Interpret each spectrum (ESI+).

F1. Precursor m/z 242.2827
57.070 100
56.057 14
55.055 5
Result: Ion formula C16H36N+; adduct and structure open. Likely class: Organonitrogen compounds. Confidence 1.00. Retention time: 2.6 min.
Peak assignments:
  55.055 C4H7+
  57.070 C4H9+

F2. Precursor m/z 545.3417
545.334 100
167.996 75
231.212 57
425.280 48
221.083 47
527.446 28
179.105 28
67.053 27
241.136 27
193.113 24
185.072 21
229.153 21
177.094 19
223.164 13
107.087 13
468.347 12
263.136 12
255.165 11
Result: No annotation. Retention time: 2.9 min.

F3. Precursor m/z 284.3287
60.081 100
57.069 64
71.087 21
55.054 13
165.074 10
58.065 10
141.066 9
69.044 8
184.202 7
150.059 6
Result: Ion C19H42N+, likely [M]+ of C19H42N; structure open. Likely class: Organonitrogen compounds. Confidence 0.96. Retention time: 2.9 min.
Possible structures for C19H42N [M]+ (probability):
  cetrimonium, CCCCCCCCCCCCCCCC[N+](C)(C)C: 0.17
  other: 0.83
Peak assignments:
  55.054 C4H7+
  57.069 C4H9+
  58.065 C3H8N+
  60.081 C3H10N+

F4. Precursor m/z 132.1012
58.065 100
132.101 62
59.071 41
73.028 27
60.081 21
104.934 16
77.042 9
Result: Ion formula C6H14NO2+; adduct and structure open. Likely class: Organonitrogen compounds. Confidence 1.00. Retention time: 3.0 min.
Possible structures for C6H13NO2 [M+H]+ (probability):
  Beta-alanine betaine, C[N+](C)(C)CCC(=O)[O-]: 0.45
  other: 0.55
Peak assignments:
  58.065 C3H8N+ (C3H6O2 lost)
  60.081 C3H10N+ (C3H4O2 lost)
  73.028 C3H5O2+ (C3H9N lost)
  132.101 C6H14NO2+ precursor

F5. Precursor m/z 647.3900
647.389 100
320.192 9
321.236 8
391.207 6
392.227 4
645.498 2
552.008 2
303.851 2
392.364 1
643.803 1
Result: Unknown. Retention time: 3.2 min.

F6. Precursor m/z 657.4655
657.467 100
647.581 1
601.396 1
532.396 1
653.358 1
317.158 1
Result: No confident match or formula. Retention time: 3.4 min.

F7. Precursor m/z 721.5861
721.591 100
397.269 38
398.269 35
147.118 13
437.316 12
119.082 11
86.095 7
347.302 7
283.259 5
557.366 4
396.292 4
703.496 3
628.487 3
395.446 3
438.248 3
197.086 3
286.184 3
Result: Not annotated. Retention time: 3.4 min.

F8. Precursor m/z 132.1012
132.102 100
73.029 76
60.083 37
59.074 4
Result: Ion formula C6H14NO2+; adduct and structure open. Confidence 0.91. Retention time: 4.0 min.
Peak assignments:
  73.029 C3H5O2+ (C3H9N lost)
  132.102 C6H14NO2+ precursor

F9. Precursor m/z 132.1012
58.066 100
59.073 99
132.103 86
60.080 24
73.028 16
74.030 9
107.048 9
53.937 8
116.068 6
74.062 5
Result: Ion formula C6H14NO2+; adduct and structure open. Likely class: Organonitrogen compounds. Confidence 1.00. Retention time: 4.2 min.
Possible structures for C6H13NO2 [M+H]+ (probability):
  Beta-alanine betaine, C[N+](C)(C)CCC(=O)[O-]: 0.52
  other: 0.48
Peak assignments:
  58.066 C3H8N+ (C3H6O2 lost)
  60.080 C3H10N+ (C3H4O2 lost)
  73.028 C3H5O2+ (C3H9N lost)
  132.103 C6H14NO2+ precursor

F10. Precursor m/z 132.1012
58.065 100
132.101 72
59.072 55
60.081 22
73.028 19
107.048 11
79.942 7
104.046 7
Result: Ion formula C6H14NO2+; adduct and structure open. Likely class: Organonitrogen compounds. Confidence 1.00. Retention time: 4.3 min.
Possible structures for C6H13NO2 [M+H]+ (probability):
  Beta-alanine betaine, C[N+](C)(C)CCC(=O)[O-]: 0.52
  other: 0.48
Peak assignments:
  58.065 C3H8N+ (C3H6O2 lost)
  60.081 C3H10N+ (C3H4O2 lost)
  73.028 C3H5O2+ (C3H9N lost)
  132.101 C6H14NO2+ precursor

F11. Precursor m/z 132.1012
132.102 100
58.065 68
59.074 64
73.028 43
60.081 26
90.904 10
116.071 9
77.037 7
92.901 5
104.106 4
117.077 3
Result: Ion formula C6H14NO2+; adduct and structure open. Likely class: Organonitrogen compounds. Confidence 1.00. Retention time: 4.4 min.
Possible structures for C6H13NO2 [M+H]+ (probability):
  Beta-alanine betaine, C[N+](C)(C)CCC(=O)[O-]: 0.52
  other: 0.48
Peak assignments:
  58.065 C3H8N+ (C3H6O2 lost)
  60.081 C3H10N+ (C3H4O2 lost)
  73.028 C3H5O2+ (C3H9N lost)
  104.106 C5H14NO+ (CO lost)
  116.071 C5H10NO2+ (CH4 lost)
  132.102 C6H14NO2+ precursor

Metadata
Source: Antarctic bacteria
MS platform: Agilent QTOF
Study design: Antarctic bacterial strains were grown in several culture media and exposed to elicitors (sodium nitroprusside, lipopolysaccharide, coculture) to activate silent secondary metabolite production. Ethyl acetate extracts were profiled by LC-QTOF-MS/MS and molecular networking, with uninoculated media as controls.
Run details: treatment: sodium nitroprusside (SNP)
Title: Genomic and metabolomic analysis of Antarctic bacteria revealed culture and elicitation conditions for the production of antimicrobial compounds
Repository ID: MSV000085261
